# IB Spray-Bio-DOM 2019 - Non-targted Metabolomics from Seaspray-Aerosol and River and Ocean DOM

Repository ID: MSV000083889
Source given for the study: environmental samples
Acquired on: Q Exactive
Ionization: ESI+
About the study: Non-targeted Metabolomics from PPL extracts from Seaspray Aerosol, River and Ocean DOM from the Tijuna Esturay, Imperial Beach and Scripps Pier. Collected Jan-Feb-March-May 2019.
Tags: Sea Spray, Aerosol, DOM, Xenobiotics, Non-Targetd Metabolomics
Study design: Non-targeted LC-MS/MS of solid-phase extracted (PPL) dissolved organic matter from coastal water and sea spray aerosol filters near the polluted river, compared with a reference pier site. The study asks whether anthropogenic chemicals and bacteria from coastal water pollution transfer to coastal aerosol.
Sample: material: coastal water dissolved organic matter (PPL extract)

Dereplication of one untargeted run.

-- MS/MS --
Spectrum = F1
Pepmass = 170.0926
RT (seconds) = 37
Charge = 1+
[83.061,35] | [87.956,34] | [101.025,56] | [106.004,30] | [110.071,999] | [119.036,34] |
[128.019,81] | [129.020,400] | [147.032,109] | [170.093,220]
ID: C7H12N3O2+; most likely C7H11N3O2 as [M+H]+. No structure assigned.
Fragment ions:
170.093 C7H12N3O2+ (precursor)
110.071 C5H8N3+ (loss of C2H4O2)

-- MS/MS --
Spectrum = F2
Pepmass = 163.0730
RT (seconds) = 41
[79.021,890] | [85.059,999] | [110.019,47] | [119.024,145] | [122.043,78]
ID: No confident match or formula.

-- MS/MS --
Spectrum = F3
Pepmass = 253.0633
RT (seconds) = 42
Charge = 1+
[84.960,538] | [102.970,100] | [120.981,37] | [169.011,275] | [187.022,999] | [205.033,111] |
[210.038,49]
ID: No confident match or formula.

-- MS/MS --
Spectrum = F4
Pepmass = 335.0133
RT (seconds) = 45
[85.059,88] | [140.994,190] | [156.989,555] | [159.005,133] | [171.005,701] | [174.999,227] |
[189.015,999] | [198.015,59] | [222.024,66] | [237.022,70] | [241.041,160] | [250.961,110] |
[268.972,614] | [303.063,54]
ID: No confident match or formula.

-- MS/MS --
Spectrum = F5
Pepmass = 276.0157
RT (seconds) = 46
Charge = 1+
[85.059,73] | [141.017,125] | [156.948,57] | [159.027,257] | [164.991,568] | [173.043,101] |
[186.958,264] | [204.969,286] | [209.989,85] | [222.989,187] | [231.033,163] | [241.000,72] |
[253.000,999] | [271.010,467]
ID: Unknown.
